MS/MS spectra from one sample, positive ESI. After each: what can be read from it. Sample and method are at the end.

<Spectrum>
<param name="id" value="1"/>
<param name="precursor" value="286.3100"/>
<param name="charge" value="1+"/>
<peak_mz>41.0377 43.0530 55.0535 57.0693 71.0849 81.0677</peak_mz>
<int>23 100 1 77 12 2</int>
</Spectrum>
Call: The ion is C18H40NO+. Confidence 0.93. It comes off at 7.2 min.
Peaks:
- m/z 71.0849 C5H11+
- m/z 57.0693 C4H9+
- m/z 43.0530 C3H7+
- m/z 41.0377 C3H5+

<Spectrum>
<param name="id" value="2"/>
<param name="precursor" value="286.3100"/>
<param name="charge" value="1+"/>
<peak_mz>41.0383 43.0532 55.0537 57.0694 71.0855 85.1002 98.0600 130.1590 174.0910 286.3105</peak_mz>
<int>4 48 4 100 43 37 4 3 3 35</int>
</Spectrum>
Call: The ion is C18H40NO+. Confidence 0.99. It comes off at 7.2 min.
Peaks:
- m/z 286.3105 precursor
- m/z 85.1002 C6H13+
- m/z 71.0855 C5H11+
- m/z 57.0694 C4H9+
- m/z 55.0537 C4H7+
- m/z 43.0532 C3H7+
- m/z 41.0383 C3H5+

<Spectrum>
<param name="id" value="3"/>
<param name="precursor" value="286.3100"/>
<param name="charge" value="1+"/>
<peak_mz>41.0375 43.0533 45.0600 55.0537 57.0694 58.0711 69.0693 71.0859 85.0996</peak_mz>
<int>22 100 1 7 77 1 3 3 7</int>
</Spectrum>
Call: The ion is C18H40NO+. Confidence 0.93. It comes off at 7.2 min.
Peaks:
- m/z 57.0694 C4H9+
- m/z 55.0537 C4H7+
- m/z 43.0533 C3H7+
- m/z 41.0375 C3H5+

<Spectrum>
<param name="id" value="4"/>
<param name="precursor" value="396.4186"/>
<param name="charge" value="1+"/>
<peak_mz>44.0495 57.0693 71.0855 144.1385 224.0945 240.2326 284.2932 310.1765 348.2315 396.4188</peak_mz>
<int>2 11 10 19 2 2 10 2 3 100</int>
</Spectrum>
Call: C26H54NO+; most likely C26H53NO as [M+H]+. No structure assigned. Confidence 0.87. It comes off at 7.3 min.
Peaks:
- m/z 396.4188 precursor
- m/z 284.2932 C18H38NO+
- m/z 240.2326 C15H30NO+
- m/z 144.1385 C8H18NO+
- m/z 71.0855 C5H11+
- m/z 57.0693 C4H9+
- m/z 44.0495 C2H6N+

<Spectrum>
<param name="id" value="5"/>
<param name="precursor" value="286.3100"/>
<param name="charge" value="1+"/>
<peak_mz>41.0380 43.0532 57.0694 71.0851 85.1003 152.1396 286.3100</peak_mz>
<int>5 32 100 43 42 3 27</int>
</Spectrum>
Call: The ion is C18H40NO+. Confidence 1.00. It comes off at 7.3 min.
Peaks:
- m/z 286.3100 precursor
- m/z 85.1003 C6H13+
- m/z 71.0851 C5H11+
- m/z 57.0694 C4H9+
- m/z 43.0532 C3H7+
- m/z 41.0380 C3H5+

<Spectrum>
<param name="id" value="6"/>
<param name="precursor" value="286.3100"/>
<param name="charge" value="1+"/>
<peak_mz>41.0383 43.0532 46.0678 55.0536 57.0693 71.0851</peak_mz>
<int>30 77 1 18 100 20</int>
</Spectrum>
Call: The ion is C18H40NO+. Confidence 0.93. It comes off at 7.3 min.
Peaks:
- m/z 71.0851 C5H11+
- m/z 57.0693 C4H9+
- m/z 55.0536 C4H7+
- m/z 43.0532 C3H7+
- m/z 41.0383 C3H5+

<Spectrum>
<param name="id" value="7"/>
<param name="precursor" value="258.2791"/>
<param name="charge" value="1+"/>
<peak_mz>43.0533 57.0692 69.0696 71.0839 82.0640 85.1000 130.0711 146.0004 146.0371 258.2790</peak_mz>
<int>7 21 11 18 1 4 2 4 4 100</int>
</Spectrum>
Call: The ion is C16H36NO+. Confidence 1.00. It comes off at 7.3 min.
Peaks:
- m/z 258.2790 precursor
- m/z 85.1000 C6H13+
- m/z 69.0696 C5H9+
- m/z 57.0692 C4H9+
- m/z 43.0533 C3H7+

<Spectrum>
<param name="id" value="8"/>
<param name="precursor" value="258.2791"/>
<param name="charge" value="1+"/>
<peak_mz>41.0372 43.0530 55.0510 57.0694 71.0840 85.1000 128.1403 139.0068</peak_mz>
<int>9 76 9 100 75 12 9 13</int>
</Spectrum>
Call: The ion is C16H36NO+. Confidence 0.99. It comes off at 7.3 min.
Peaks:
- m/z 85.1000 C6H13+
- m/z 57.0694 C4H9+
- m/z 43.0530 C3H7+

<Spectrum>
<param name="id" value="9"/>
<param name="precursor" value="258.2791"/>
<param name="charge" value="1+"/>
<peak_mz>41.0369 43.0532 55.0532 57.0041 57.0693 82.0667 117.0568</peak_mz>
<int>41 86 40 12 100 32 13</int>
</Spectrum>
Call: The ion is C16H36NO+. Confidence 0.96. It comes off at 7.3 min.
Peaks:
- m/z 57.0693 C4H9+
- m/z 55.0532 C4H7+
- m/z 43.0532 C3H7+

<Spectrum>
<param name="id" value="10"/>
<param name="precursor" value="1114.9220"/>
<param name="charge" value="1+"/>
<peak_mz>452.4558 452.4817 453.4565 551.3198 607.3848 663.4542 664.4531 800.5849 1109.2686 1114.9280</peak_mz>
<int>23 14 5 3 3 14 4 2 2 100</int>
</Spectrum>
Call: No annotation. It comes off at 7.4 min.

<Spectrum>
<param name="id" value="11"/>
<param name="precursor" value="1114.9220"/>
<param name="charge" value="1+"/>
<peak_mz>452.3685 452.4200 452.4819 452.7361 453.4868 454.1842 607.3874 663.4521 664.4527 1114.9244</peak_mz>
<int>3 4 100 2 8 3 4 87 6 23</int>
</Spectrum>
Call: No annotation. It comes off at 7.5 min.

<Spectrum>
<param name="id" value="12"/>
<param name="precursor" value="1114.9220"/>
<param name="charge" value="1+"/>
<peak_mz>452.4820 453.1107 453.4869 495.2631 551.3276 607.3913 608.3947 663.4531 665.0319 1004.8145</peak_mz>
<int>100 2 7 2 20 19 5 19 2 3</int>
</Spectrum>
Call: Not annotated. It comes off at 7.5 min.

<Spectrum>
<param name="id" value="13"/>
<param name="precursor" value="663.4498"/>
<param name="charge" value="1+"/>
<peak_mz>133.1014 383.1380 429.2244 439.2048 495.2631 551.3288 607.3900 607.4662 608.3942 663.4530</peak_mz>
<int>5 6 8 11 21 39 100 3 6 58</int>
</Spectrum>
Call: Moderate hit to Tris(2,4-di-tert-butylphenyl)phosphate, CC(C)(C)c1ccc(OP(=O)(Oc2ccc(C(C)(C)C)cc2C(C)(C)C)Oc2ccc(C(C)(C)C)cc2C(C)(C)C)c(C(C)(C)C)c1; C42H63O4P as [M+H]+. The formula is firmer than the structure. May be an in-source fragment of scan 11. It comes off at 7.5 min.
Peaks:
- m/z 663.4530 precursor
- m/z 607.3900 C38H56O4P+
- m/z 551.3288 C34H48O4P+
- m/z 495.2631 C30H40O4P+
- m/z 439.2048 C26H32O4P+
- m/z 383.1380 C22H24O4P+

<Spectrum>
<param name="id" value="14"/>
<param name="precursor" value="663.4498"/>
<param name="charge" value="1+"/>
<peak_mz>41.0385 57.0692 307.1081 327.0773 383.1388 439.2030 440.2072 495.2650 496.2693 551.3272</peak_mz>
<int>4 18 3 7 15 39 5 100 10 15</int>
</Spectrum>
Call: The ion is C42H64O4P+. Likely class: Organic phosphoric acids and derivatives. Confidence 0.94. It comes off at 7.5 min.
Peaks:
- m/z 551.3272 C34H48O4P+
- m/z 495.2650 C30H40O4P+
- m/z 439.2030 C26H32O4P+
- m/z 383.1388 C22H24O4P+
- m/z 327.0773 C18H16O4P+
- m/z 57.0692 C4H9+

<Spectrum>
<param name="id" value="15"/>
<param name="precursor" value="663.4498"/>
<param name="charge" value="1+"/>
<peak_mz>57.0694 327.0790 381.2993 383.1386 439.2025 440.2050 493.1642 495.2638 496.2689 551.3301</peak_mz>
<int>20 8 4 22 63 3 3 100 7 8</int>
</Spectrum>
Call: The ion is C42H64O4P+. Confidence 0.94. It comes off at 7.5 min.
Peaks:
- m/z 551.3301 C34H48O4P+
- m/z 495.2638 C30H40O4P+
- m/z 439.2025 C26H32O4P+
- m/z 383.1386 C22H24O4P+
- m/z 57.0694 C4H9+

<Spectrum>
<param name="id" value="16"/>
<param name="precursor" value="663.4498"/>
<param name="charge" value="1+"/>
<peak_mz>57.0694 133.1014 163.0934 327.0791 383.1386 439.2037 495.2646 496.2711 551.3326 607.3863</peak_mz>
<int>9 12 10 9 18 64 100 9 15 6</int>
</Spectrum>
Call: No confident match or formula. It comes off at 7.6 min.

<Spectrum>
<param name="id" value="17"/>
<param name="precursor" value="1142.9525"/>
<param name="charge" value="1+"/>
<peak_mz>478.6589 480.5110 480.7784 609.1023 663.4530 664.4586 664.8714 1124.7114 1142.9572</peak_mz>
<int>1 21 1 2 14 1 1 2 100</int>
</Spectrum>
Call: Unknown. It comes off at 7.6 min.

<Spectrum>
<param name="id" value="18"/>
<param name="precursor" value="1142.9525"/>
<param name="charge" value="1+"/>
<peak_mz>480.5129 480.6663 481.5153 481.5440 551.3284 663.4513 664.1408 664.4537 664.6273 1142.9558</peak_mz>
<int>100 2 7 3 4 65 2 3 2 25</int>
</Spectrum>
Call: Unknown. It comes off at 7.6 min.

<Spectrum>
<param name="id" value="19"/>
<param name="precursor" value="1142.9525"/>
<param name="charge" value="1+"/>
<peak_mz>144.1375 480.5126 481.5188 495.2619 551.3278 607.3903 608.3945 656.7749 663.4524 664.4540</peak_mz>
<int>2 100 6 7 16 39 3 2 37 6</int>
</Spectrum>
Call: No annotation. It comes off at 7.6 min.

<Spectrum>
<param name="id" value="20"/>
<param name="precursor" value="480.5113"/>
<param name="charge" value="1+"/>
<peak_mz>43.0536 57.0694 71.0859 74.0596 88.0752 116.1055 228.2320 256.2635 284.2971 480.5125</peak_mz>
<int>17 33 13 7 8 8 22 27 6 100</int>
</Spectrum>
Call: C32H66NO+; most likely C32H65NO as [M+H]+. No structure assigned. Confidence 0.96. It comes off at 7.6 min.
Peaks:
- m/z 480.5125 precursor
- m/z 256.2635 C16H34NO+
- m/z 228.2320 C14H30NO+
- m/z 88.0752 C4H10NO+
- m/z 74.0596 C3H8NO+
- m/z 71.0859 C5H11+
- m/z 57.0694 C4H9+
- m/z 43.0536 C3H7+
Ranked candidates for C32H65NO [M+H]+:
- N-hexadecylhexadecanamide, CCCCCCCCCCCCCCCCNC(=O)CCCCCCCCCCCCCCC (0.30)
- N-octadecyltetradecanamide, CCCCCCCCCCCCCCCCCCNC(=O)CCCCCCCCCCCCC (0.18)
- something else (0.52)

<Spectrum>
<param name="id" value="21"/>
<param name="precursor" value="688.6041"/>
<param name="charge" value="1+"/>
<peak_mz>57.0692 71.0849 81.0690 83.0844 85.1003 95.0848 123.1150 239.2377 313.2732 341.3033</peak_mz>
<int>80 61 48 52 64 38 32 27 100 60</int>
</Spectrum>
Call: C40H82NO7+; most likely C40H78O7 as [M+NH4]+. No structure assigned. Confidence 0.97. It comes off at 7.6 min.
Peaks:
- m/z 341.3033 C21H41O3+
- m/z 313.2732 C19H37O3+
- m/z 239.2377 C16H31O+
- m/z 95.0848 C7H11+
- m/z 85.1003 C6H13+
- m/z 83.0844 C6H11+
- m/z 81.0690 C6H9+
- m/z 71.0849 C5H11+
- m/z 57.0692 C4H9+
Ranked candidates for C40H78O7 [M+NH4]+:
- CCCCCCCCCCCCCCCCCC(=O)OCC(O)COCC(O)COC(=O)CCCCCCCCCCCCCCC (in silico) (0.08)
- CCCCCCCCCCCCCCCCCC(=O)OCC(CO)OC(CO)COC(=O)CCCCCCCCCCCCCCC (0.06)
- CC(C)CCCCCCCCCCCCCCC(=O)OCC(O)COCC(O)COC(=O)CCCCCCCCCCCCC(C)C (in silico) (0.05)
- something else (0.81)

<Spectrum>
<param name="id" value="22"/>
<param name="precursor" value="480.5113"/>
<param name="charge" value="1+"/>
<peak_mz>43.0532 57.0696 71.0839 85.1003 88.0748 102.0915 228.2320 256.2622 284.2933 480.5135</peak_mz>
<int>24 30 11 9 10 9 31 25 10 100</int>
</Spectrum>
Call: C32H66NO+; most likely C32H65NO as [M+H]+. No structure assigned. Confidence 0.96. It comes off at 7.6 min.
Peaks:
- m/z 480.5135 precursor
- m/z 284.2933 C18H38NO+
- m/z 256.2622 C16H34NO+
- m/z 228.2320 C14H30NO+
- m/z 102.0915 C5H12NO+
- m/z 88.0748 C4H10NO+
- m/z 85.1003 C6H13+
- m/z 57.0696 C4H9+
- m/z 43.0532 C3H7+
Ranked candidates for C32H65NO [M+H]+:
- N-hexadecylhexadecanamide, CCCCCCCCCCCCCCCCNC(=O)CCCCCCCCCCCCCCC (0.30)
- N-octadecyltetradecanamide, CCCCCCCCCCCCCCCCCCNC(=O)CCCCCCCCCCCCC (0.18)
- something else (0.52)

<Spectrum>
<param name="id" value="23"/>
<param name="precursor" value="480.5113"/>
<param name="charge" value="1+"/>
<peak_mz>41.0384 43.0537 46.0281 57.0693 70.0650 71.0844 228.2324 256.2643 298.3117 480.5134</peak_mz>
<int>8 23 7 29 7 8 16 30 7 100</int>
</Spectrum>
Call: C32H66NO+; most likely C32H65NO as [M+H]+. No structure assigned. Confidence 0.94. It comes off at 7.7 min.
Peaks:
- m/z 480.5134 precursor
- m/z 298.3117 C19H40NO+
- m/z 256.2643 C16H34NO+
- m/z 228.2324 C14H30NO+
- m/z 71.0844 C5H11+
- m/z 70.0650 C4H8N+
- m/z 57.0693 C4H9+
- m/z 46.0281 CH4NO+
- m/z 43.0537 C3H7+
- m/z 41.0384 C3H5+
Ranked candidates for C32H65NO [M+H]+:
- N-hexadecylhexadecanamide, CCCCCCCCCCCCCCCCNC(=O)CCCCCCCCCCCCCCC (0.30)
- N-octadecyltetradecanamide, CCCCCCCCCCCCCCCCCCNC(=O)CCCCCCCCCCCCC (0.18)
- something else (0.52)

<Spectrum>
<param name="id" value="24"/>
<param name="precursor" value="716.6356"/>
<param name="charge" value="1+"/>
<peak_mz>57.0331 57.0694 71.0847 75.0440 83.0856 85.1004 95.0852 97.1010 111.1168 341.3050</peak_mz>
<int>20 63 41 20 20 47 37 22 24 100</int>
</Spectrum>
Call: C42H86NO7+; most likely C42H82O7 as [M+NH4]+. No structure assigned. Confidence 0.98. It comes off at 7.7 min.
Peaks:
- m/z 341.3050 C21H41O3+
- m/z 111.1168 C8H15+
- m/z 97.1010 C7H13+
- m/z 95.0852 C7H11+
- m/z 85.1004 C6H13+
- m/z 83.0856 C6H11+
- m/z 75.0440 C3H7O2+
- m/z 71.0847 C5H11+
- m/z 57.0694 C4H9+
- m/z 57.0331 C3H5O+
Ranked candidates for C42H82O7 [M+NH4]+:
- CCCCCCCCCCCCCCCCCC(=O)OCC(COCC(O)CO)OC(=O)CCCCCCCCCCCCCCCCC (0.16)
- CCCCCCCCCCCCCCCCCC(=O)OCC(COC(=O)CCCCCCCCCCCCCCCCC)OCC(O)CO (in silico) (0.06)
- CCCCCCCCCCCCCCCCCC(=O)OCC(O)COCC(CO)OC(=O)CCCCCCCCCCCCCCCCC (0.05)
- CC(C)CCCCCCCCCCCCCCC(=O)OCC(O)COCC(O)COC(=O)CCCCCCCCCCCCCCC(C)C (0.05)
- CCCCCCCCCCCCCCCCCC(=O)OCC(O)COCC(O)COC(=O)CCCCCCCCCCCCCCCCC (0.04)
- something else (0.64)

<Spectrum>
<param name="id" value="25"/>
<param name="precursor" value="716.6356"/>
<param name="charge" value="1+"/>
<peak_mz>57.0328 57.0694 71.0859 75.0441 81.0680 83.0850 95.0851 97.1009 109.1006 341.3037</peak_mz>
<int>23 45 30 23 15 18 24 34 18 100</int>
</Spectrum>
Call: C42H86NO7+; most likely C42H82O7 as [M+NH4]+. No structure assigned. Likely class: Glycerolipids. Confidence 0.98. It comes off at 7.7 min.
Peaks:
- m/z 341.3037 C21H41O3+
- m/z 109.1006 C8H13+
- m/z 97.1009 C7H13+
- m/z 95.0851 C7H11+
- m/z 83.0850 C6H11+
- m/z 75.0441 C3H7O2+
- m/z 71.0859 C5H11+
- m/z 57.0694 C4H9+
- m/z 57.0328 C3H5O+
Ranked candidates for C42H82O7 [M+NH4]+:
- CCCCCCCCCCCCCCCCCC(=O)OCC(COCC(O)CO)OC(=O)CCCCCCCCCCCCCCCCC (0.16)
- CCCCCCCCCCCCCCCCCC(=O)OCC(COC(=O)CCCCCCCCCCCCCCCCC)OCC(O)CO (in silico) (0.06)
- CCCCCCCCCCCCCCCCCC(=O)OCC(O)COCC(CO)OC(=O)CCCCCCCCCCCCCCCCC (0.05)
- CC(C)CCCCCCCCCCCCCCC(=O)OCC(O)COCC(O)COC(=O)CCCCCCCCCCCCCCC(C)C (0.05)
- CCCCCCCCCCCCCCCCCC(=O)OCC(O)COCC(O)COC(=O)CCCCCCCCCCCCCCCCC (0.04)
- something else (0.64)

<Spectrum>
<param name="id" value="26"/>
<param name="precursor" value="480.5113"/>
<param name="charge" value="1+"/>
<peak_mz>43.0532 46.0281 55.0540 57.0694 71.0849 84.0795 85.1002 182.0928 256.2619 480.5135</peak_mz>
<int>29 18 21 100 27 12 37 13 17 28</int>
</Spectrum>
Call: C32H66NO+; most likely C32H65NO as [M+H]+. No structure assigned. Confidence 0.95. It comes off at 8.0 min.
Peaks:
- m/z 480.5135 precursor
- m/z 256.2619 C16H34NO+
- m/z 85.1002 C6H13+
- m/z 71.0849 C5H11+
- m/z 57.0694 C4H9+
- m/z 55.0540 C4H7+
- m/z 46.0281 CH4NO+
- m/z 43.0532 C3H7+
Ranked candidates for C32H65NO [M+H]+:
- CCCCCCCCCCCCCCCCN(C=O)CCCCCCCCCCCCCCC (in silico) (0.16)
- N-hexadecylhexadecanamide, CCCCCCCCCCCCCCCCNC(=O)CCCCCCCCCCCCCCC (0.03)
- something else (0.81)

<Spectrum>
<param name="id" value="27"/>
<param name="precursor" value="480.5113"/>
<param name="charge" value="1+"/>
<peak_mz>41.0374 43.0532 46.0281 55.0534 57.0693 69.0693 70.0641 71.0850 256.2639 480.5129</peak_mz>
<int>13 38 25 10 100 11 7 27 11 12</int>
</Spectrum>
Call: C32H66NO+; most likely C32H65NO as [M+H]+. No structure assigned. Confidence 0.97. It comes off at 8.0 min.
Peaks:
- m/z 480.5129 precursor
- m/z 256.2639 C16H34NO+
- m/z 71.0850 C5H11+
- m/z 70.0641 C4H8N+
- m/z 69.0693 C5H9+
- m/z 57.0693 C4H9+
- m/z 55.0534 C4H7+
- m/z 46.0281 CH4NO+
- m/z 43.0532 C3H7+
- m/z 41.0374 C3H5+
Ranked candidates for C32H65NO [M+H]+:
- CCCCCCCCCCCCCCCCN(C=O)CCCCCCCCCCCCCCC (in silico) (0.16)
- N-hexadecylhexadecanamide, CCCCCCCCCCCCCCCCNC(=O)CCCCCCCCCCCCCCC (0.03)
- something else (0.81)

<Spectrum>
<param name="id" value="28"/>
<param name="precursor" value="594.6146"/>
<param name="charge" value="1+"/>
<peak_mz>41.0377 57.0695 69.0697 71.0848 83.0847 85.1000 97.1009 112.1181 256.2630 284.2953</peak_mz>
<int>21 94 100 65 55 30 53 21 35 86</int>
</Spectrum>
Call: Best ion formula, uncertain: C39H80NO2+. Confidence 0.64. It comes off at 8.0 min.
Peaks:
- m/z 284.2953 C18H38NO+
- m/z 256.2630 C16H34NO+
- m/z 97.1009 C7H13+
- m/z 85.1000 C6H13+
- m/z 83.0847 C6H11+
- m/z 71.0848 C5H11+
- m/z 69.0697 C5H9+
- m/z 57.0695 C4H9+
- m/z 41.0377 C3H5+

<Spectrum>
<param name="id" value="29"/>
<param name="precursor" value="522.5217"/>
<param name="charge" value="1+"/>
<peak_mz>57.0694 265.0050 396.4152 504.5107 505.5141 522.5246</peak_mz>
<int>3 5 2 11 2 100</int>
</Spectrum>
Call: The ion is C34H68NO2+. Confidence 0.99. It comes off at 8.0 min.
Peaks:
- m/z 522.5246 precursor
- m/z 504.5107 C34H66NO+
- m/z 57.0694 C4H9+

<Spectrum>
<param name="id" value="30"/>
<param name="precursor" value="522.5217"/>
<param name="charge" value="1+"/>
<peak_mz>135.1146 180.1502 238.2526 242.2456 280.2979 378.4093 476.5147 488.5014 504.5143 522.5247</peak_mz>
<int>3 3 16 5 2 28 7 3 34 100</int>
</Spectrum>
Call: The ion is C34H68NO2+. Confidence 0.97. It comes off at 8.0 min.
Peaks:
- m/z 522.5247 precursor
- m/z 504.5143 C34H66NO+
- m/z 378.4093 C26H52N+
- m/z 280.2979 C19H38N+
- m/z 238.2526 C16H32N+

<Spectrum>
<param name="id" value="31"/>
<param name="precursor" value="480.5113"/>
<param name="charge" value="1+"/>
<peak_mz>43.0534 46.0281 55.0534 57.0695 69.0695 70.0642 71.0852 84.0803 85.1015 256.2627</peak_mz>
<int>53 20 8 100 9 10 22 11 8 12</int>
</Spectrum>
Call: The ion is C32H66NO+. Confidence 0.99. It comes off at 8.1 min.
Peaks:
- m/z 256.2627 C16H34NO+
- m/z 85.1015 C6H13+
- m/z 84.0803 C5H10N+
- m/z 71.0852 C5H11+
- m/z 70.0642 C4H8N+
- m/z 69.0695 C5H9+
- m/z 57.0695 C4H9+
- m/z 55.0534 C4H7+
- m/z 46.0281 CH4NO+
- m/z 43.0534 C3H7+

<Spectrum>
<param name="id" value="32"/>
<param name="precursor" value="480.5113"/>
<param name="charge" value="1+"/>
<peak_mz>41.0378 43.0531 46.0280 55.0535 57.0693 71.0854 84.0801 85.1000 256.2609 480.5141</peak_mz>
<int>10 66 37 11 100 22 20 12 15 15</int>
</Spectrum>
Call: The ion is C32H66NO+. Confidence 0.99. It comes off at 8.1 min.
Peaks:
- m/z 480.5141 precursor
- m/z 85.1000 C6H13+
- m/z 84.0801 C5H10N+
- m/z 71.0854 C5H11+
- m/z 57.0693 C4H9+
- m/z 55.0535 C4H7+
- m/z 46.0280 CH4NO+
- m/z 43.0531 C3H7+
- m/z 41.0378 C3H5+

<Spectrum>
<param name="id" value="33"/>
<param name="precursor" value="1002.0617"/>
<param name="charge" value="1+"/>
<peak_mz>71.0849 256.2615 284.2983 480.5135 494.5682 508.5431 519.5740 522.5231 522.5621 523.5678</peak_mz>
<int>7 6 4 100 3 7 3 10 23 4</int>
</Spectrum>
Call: No confident match or formula. It comes off at 8.1 min.

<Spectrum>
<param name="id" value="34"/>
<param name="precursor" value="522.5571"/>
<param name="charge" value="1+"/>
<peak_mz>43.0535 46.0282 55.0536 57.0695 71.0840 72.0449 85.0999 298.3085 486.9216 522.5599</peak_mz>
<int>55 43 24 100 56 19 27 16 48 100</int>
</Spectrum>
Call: C35H72NO+; most likely C35H71NO as [M+H]+. No structure assigned. Confidence 0.91. It comes off at 8.1 min.
Peaks:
- m/z 522.5599 precursor
- m/z 298.3085 C19H40NO+
- m/z 85.0999 C6H13+
- m/z 72.0449 C3H6NO+
- m/z 57.0695 C4H9+
- m/z 55.0536 C4H7+
- m/z 46.0282 CH4NO+
- m/z 43.0535 C3H7+
Ranked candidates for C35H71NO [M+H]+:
- N-hexadecyl-N-octadecylformamide, CCCCCCCCCCCCCCCCCCN(C=O)CCCCCCCCCCCCCCCC (0.20)
- N-octadecylheptadecanamide, CCCCCCCCCCCCCCCCCCNC(=O)CCCCCCCCCCCCCCCC (0.04)
- something else (0.76)

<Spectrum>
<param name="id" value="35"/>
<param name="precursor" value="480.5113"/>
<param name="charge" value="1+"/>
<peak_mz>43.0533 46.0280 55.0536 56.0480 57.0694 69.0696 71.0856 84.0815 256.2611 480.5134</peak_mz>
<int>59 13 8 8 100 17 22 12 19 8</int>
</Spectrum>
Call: The ion is C32H66NO+. Confidence 0.99. It comes off at 8.1 min.
Peaks:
- m/z 480.5134 precursor
- m/z 84.0815 C5H10N+
- m/z 71.0856 C5H11+
- m/z 69.0696 C5H9+
- m/z 57.0694 C4H9+
- m/z 55.0536 C4H7+
- m/z 46.0280 CH4NO+
- m/z 43.0533 C3H7+

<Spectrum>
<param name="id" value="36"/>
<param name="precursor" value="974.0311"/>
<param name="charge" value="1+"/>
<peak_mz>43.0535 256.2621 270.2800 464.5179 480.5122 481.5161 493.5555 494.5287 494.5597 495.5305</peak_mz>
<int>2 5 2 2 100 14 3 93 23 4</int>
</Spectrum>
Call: No confident match or formula. It comes off at 8.1 min.

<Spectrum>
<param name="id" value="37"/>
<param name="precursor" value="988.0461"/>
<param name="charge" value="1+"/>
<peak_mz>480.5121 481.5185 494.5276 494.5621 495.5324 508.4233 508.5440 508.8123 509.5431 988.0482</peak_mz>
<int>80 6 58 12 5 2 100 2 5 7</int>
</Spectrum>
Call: No confident match or formula. It comes off at 8.1 min.

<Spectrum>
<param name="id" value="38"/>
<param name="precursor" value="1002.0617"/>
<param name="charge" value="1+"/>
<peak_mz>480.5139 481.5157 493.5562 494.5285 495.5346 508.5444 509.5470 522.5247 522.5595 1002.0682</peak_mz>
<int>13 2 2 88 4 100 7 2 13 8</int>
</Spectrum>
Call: Not annotated. It comes off at 8.1 min.

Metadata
Acquired on: 6540 Q-TOF LC/MS
Run type: blank
Project: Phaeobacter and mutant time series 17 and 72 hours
